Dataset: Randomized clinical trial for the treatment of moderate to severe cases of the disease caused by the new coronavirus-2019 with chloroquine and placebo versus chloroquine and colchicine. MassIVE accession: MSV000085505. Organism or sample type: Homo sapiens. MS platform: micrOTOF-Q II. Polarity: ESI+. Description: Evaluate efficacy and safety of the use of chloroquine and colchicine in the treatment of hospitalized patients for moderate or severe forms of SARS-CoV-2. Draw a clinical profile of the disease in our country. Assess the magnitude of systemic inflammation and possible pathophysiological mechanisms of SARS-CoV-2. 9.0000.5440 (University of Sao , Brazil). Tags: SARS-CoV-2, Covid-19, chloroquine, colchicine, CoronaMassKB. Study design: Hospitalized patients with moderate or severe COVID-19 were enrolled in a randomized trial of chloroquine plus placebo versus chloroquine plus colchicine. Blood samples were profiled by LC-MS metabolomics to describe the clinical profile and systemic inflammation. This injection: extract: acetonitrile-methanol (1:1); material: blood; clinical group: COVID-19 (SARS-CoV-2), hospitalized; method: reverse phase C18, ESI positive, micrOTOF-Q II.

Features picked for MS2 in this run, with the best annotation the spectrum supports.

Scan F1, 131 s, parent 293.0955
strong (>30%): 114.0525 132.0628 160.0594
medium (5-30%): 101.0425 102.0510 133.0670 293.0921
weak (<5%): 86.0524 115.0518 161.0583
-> [M+H]+, C10H16N2O8, O=C(O)CN(CCN(CC(=O)O)CC(=O)O)CC(=O)O, EDTA [level 2]. Belongs to Organic acids and derivatives > Carboxylic acids and derivatives.
Fragment ions: m/z 160.0594 C6H10NO4+

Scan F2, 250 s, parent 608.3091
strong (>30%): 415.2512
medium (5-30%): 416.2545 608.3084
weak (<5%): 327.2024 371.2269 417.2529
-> C24H50NO16+; most likely C24H46O16 as [M+NH4]+. No structure assigned.
Fragment ions: m/z 415.2512 C18H39O10+; m/z 608.3084 C24H50NO16+ precursor
Ranked candidates for C24H46O16 [M+NH4]+: 19% O=C(O)C1OC(OCCOCCOCCOCCOCCOCCOCCOCCOCCO)C(O)C(O)C1O (in silico); 81% not listed

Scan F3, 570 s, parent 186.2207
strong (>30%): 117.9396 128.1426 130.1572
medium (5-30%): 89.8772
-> Composition C12H28N+; not identified further. Class: Organonitrogen compounds.
Fragment ions: m/z 128.1426 C8H18N+ loss of C4H10; m/z 130.1572 C8H20N+ loss of C4H8

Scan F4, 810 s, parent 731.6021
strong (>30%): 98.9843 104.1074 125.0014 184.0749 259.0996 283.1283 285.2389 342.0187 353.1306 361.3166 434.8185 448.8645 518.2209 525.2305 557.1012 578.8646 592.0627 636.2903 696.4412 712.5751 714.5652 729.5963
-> Fragments are those of a sphingomyelin. Mass fits SM 36:1;O2, C41H83N2O6P, as [M+H]+. Sum composition; the individual chains are not resolved.
Fragment ions: m/z 98.9843 H4O4P+; m/z 104.1074 C5H14NO+; m/z 184.0749 C12H10NO+; m/z 285.2389 C17H33O3+

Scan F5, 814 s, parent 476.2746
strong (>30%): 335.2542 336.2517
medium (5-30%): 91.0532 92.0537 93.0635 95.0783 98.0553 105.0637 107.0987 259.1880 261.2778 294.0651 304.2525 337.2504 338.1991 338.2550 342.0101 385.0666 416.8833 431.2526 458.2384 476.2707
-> [M+H]+ of LPE 18:3, C23H42NO7P (rule-based lipid annotation).
Fragment ions: m/z 91.0532 C7H7+; m/z 259.1880 C14H27O4+; m/z 335.2542 C21H35O3+; m/z 336.2517 C20H34NO3+; m/z 337.2504 C17H38O4P+; m/z 431.2526 C22H40O6P+ loss of CH3NO; m/z 476.2707 C23H43NO7P+ precursor

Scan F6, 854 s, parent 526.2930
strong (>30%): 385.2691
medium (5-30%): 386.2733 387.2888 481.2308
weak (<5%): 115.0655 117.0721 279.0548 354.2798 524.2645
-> Level 3: LPE 22:6 | C27H44NO7P | [M+H]+.
Fragment ions: m/z 387.2888 C25H39O3+; m/z 481.2308 C25H38O7P+ loss of C2H7N

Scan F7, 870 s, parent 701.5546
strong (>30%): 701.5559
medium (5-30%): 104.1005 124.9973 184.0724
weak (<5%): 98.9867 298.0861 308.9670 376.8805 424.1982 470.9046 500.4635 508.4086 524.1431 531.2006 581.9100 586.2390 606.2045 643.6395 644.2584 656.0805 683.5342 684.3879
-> Fragments are those of a sphingomyelin. Mass fits SM 34:2;O2, C39H77N2O6P, as [M+H]+.
Fragment ions: m/z 124.9973 C4HN2O3+; m/z 184.0724 C5H15NO4P+; m/z 508.4086 C27H59NO5P+; m/z 701.5559 C39H78N2O6P+ precursor

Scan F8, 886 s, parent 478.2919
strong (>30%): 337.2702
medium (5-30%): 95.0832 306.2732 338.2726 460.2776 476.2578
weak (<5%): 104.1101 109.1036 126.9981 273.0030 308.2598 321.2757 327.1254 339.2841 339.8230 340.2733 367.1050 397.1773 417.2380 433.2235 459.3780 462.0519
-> lysophosphatidylethanolamine; LPE 18:2; C23H44NO7P; [M+H]+.
Fragment ions: m/z 337.2702 C21H37O3+; m/z 460.2776 C23H43NO6P+ loss of H2O
